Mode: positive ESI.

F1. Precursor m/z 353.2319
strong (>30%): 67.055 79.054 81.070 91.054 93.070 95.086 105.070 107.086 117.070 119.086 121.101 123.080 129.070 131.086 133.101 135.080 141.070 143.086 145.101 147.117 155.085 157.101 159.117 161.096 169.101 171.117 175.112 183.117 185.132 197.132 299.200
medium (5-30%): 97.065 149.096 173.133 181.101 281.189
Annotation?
Likely formula C20H32O5 ([M+H]+, ion C20H33O5+). Estimated probability 0.96. It comes off at 178 s.
Peak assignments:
- m/z 299.200 C20H27O2+
- m/z 281.189 C20H25O+
- m/z 185.132 C14H17+
- m/z 183.117 C14H15+
- m/z 181.101 C14H13+
- m/z 175.112 C12H15O+
- m/z 173.133 C13H17+
- m/z 171.117 C13H15+
- m/z 169.101 C13H13+
- m/z 161.096 C11H13O+
- m/z 159.117 C12H15+
- m/z 157.101 C12H13+
- m/z 155.085 C12H11+
- m/z 149.096 C10H13O+
- m/z 147.117 C11H15+
- m/z 145.101 C11H13+
- m/z 143.086 C11H11+
- m/z 141.070 C11H9+
- m/z 135.080 C9H11O+
- m/z 133.101 C10H13+
- m/z 131.086 C10H11+
- m/z 129.070 C10H9+
- m/z 123.080 C8H11O+
- m/z 121.101 C9H13+
- m/z 119.086 C9H11+
- m/z 117.070 C9H9+
- m/z 107.086 C8H11+
- m/z 105.070 C8H9+
- m/z 97.065 C6H9O+
- m/z 95.086 C7H11+
- m/z 93.070 C7H9+
- m/z 91.054 C7H7+
- m/z 81.070 C6H9+
- m/z 79.054 C6H7+
- m/z 67.055 C5H7+

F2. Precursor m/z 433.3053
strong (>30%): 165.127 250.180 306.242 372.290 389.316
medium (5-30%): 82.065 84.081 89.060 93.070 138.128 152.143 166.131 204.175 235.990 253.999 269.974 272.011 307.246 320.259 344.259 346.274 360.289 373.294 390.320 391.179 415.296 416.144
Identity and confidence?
The ion is C25H41N2O4+. Estimated probability 0.93. It comes off at 187 s.
Peak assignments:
- m/z 415.296 C25H39N2O3+
- m/z 389.316 C24H41N2O2+
- m/z 372.290 C24H38NO2+
- m/z 360.289 C23H38NO2+
- m/z 346.274 C22H36NO2+
- m/z 344.259 C22H34NO2+
- m/z 320.259 C20H34NO2+
- m/z 306.242 C19H32NO2+
- m/z 250.180 C15H24NO2+
- m/z 204.175 C14H22N+
- m/z 165.127 C11H17O+
- m/z 152.143 C10H18N+
- m/z 138.128 C9H16N+
- m/z 93.070 C7H9+
- m/z 84.081 C5H10N+
- m/z 82.065 C5H8N+

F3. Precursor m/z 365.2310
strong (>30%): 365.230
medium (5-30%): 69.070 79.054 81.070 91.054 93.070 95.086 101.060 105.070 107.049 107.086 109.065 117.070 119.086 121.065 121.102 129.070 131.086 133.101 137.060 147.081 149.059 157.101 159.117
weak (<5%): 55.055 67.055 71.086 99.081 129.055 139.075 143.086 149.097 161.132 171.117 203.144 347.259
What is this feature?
The ion is C21H33O5+. Estimated probability 0.99. It comes off at 201 s.
Peak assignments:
- m/z 365.230 C21H33O5+ precursor
- m/z 203.144 C14H19O+
- m/z 171.117 C13H15+
- m/z 161.132 C12H17+
- m/z 159.117 C12H15+
- m/z 157.101 C12H13+
- m/z 149.097 C10H13O+
- m/z 149.059 C9H9O2+
- m/z 147.081 C10H11O+
- m/z 143.086 C11H11+
- m/z 139.075 C8H11O2+
- m/z 137.060 C8H9O2+
- m/z 133.101 C10H13+
- m/z 131.086 C10H11+
- m/z 129.070 C10H9+
- m/z 129.055 C6H9O3+
- m/z 121.102 C9H13+
- m/z 121.065 C8H9O+
- m/z 119.086 C9H11+
- m/z 117.070 C9H9+
- m/z 109.065 C7H9O+
- m/z 107.086 C8H11+
- m/z 107.049 C7H7O+
- m/z 105.070 C8H9+
- m/z 101.060 C5H9O2+
- m/z 99.081 C6H11O+
- m/z 95.086 C7H11+
- m/z 93.070 C7H9+
- m/z 91.054 C7H7+
- m/z 81.070 C6H9+
- m/z 79.054 C6H7+
- m/z 71.086 C5H11+
- m/z 69.070 C5H9+
- m/z 67.055 C5H7+
- m/z 55.055 C4H7+

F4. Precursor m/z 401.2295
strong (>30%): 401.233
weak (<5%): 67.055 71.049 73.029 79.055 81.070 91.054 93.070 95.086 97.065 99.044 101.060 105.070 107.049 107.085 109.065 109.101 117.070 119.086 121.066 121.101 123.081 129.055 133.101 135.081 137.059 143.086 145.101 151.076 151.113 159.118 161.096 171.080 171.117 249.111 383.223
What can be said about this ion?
C24H33O5+ fits the precursor and fragments; [M+H]+ of C24H32O5. Structure not assigned. It comes off at 202 s.
Peak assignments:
- m/z 401.233 C24H33O5+ precursor
- m/z 383.223 C24H31O4+
- m/z 249.111 C14H17O4+
- m/z 171.117 C13H15+
- m/z 171.080 C12H11O+
- m/z 161.096 C11H13O+
- m/z 151.113 C10H15O+
- m/z 145.101 C11H13+
- m/z 143.086 C11H11+
- m/z 137.059 C8H9O2+
- m/z 135.081 C9H11O+
- m/z 133.101 C10H13+
- m/z 129.055 C6H9O3+
- m/z 123.081 C8H11O+
- m/z 121.101 C9H13+
- m/z 121.066 C8H9O+
- m/z 119.086 C9H11+
- m/z 117.070 C9H9+
- m/z 109.101 C8H13+
- m/z 109.065 C7H9O+
- m/z 107.085 C8H11+
- m/z 107.049 C7H7O+
- m/z 105.070 C8H9+
- m/z 101.060 C5H9O2+
- m/z 99.044 C5H7O2+
- m/z 97.065 C6H9O+
- m/z 95.086 C7H11+
- m/z 93.070 C7H9+
- m/z 91.054 C7H7+
- m/z 81.070 C6H9+
- m/z 79.055 C6H7+
- m/z 73.029 C3H5O2+
- m/z 71.049 C4H7O+
- m/z 67.055 C5H7+

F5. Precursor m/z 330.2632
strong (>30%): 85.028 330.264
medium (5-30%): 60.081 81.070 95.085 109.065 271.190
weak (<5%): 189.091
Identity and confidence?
CAR 11:0, C18H35NO4, [M+H]+; acylcarnitine by its class-specific fragments. It comes off at 201 s.
Peak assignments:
- m/z 330.264 C18H36NO4+ precursor
- m/z 271.190 C15H27O4+
- m/z 109.065 C7H9O+
- m/z 95.085 C7H11+
- m/z 85.028 C4H5O2+
- m/z 81.070 C6H9+
- m/z 60.081 C3H10N+

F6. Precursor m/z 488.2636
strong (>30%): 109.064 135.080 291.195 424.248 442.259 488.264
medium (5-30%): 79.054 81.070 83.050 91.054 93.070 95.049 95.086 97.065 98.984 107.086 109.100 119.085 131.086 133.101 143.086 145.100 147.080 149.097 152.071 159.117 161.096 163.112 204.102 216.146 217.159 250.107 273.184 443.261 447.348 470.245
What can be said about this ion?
Likely formula C27H37NO7 ([M+H]+, ion C27H38NO7+). Estimated probability 0.84. It comes off at 194 s.
Peak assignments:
- m/z 488.264 C27H38NO7+ precursor
- m/z 442.259 C26H36NO5+
- m/z 424.248 C26H34NO4+
- m/z 291.195 C18H27O3+
- m/z 273.184 C18H25O2+
- m/z 250.107 C13H16NO4+
- m/z 217.159 C15H21O+
- m/z 204.102 C12H14NO2+
- m/z 163.112 C11H15O+
- m/z 161.096 C11H13O+
- m/z 159.117 C12H15+
- m/z 152.071 C8H10NO2+
- m/z 149.097 C10H13O+
- m/z 147.080 C10H11O+
- m/z 145.100 C11H13+
- m/z 143.086 C11H11+
- m/z 135.080 C9H11O+
- m/z 133.101 C10H13+
- m/z 131.086 C10H11+
- m/z 119.085 C9H11+
- m/z 109.100 C8H13+
- m/z 109.064 C7H9O+
- m/z 107.086 C8H11+
- m/z 97.065 C6H9O+
- m/z 95.086 C7H11+
- m/z 95.049 C6H7O+
- m/z 93.070 C7H9+
- m/z 91.054 C7H7+
- m/z 83.050 C5H7O+
- m/z 81.070 C6H9+
- m/z 79.054 C6H7+

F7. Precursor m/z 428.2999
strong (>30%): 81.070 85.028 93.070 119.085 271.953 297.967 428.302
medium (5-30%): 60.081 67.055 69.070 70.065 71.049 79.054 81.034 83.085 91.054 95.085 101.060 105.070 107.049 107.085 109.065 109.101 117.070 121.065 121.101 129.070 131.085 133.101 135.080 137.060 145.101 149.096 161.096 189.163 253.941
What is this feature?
acylcarnitine; CAR 16:2;O2; C23H41NO6; [M+H]+. It comes off at 177 s.
Peak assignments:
- m/z 428.302 C23H42NO6+ precursor
- m/z 189.163 C14H21+
- m/z 161.096 C11H13O+
- m/z 149.096 C10H13O+
- m/z 145.101 C11H13+
- m/z 137.060 C8H9O2+
- m/z 135.080 C9H11O+
- m/z 133.101 C10H13+
- m/z 131.085 C10H11+
- m/z 129.070 C10H9+
- m/z 121.101 C9H13+
- m/z 121.065 C8H9O+
- m/z 119.085 C9H11+
- m/z 117.070 C9H9+
- m/z 109.101 C8H13+
- m/z 109.065 C7H9O+
- m/z 107.085 C8H11+
- m/z 107.049 C7H7O+
- m/z 105.070 C8H9+
- m/z 101.060 C5H9O2+
- m/z 95.085 C7H11+
- m/z 93.070 C7H9+
- m/z 91.054 C7H7+
- m/z 85.028 C4H5O2+
- m/z 83.085 C6H11+
- m/z 81.070 C6H9+
- m/z 81.034 C5H5O+
- m/z 79.054 C6H7+
- m/z 71.049 C4H7O+
- m/z 70.065 C4H8N+
- m/z 69.070 C5H9+
- m/z 67.055 C5H7+
- m/z 60.081 C3H10N+

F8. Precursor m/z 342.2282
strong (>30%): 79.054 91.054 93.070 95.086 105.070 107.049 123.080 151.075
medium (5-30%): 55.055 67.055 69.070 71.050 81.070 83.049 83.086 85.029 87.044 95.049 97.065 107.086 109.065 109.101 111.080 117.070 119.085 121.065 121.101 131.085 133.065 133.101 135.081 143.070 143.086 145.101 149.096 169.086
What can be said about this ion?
Likely formula C18H28O5 ([M+NH4]+, ion C18H32NO5+). Estimated probability 0.97. It comes off at 193 s.
Peak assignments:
- m/z 169.086 C9H13O3+
- m/z 151.075 C9H11O2+
- m/z 149.096 C10H13O+
- m/z 145.101 C11H13+
- m/z 143.086 C11H11+
- m/z 143.070 C7H11O3+
- m/z 135.081 C9H11O+
- m/z 133.101 C10H13+
- m/z 133.065 C9H9O+
- m/z 131.085 C10H11+
- m/z 123.080 C8H11O+
- m/z 121.101 C9H13+
- m/z 121.065 C8H9O+
- m/z 119.085 C9H11+
- m/z 117.070 C9H9+
- m/z 111.080 C7H11O+
- m/z 109.101 C8H13+
- m/z 109.065 C7H9O+
- m/z 107.086 C8H11+
- m/z 107.049 C7H7O+
- m/z 105.070 C8H9+
- m/z 97.065 C6H9O+
- m/z 95.086 C7H11+
- m/z 95.049 C6H7O+
- m/z 93.070 C7H9+
- m/z 91.054 C7H7+
- m/z 87.044 C4H7O2+
- m/z 85.029 C4H5O2+
- m/z 83.086 C6H11+
- m/z 83.049 C5H7O+
- m/z 81.070 C6H9+
- m/z 79.054 C6H7+
- m/z 71.050 C4H7O+
- m/z 69.070 C5H9+
- m/z 67.055 C5H7+
- m/z 55.055 C4H7+

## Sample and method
Source given for the study: environmental samples
Acquired on: Q Exactive
Preparation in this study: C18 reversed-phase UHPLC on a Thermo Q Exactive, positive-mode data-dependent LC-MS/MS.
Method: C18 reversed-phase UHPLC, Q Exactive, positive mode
Dataset: EMP 500 Metabolomics
Tags: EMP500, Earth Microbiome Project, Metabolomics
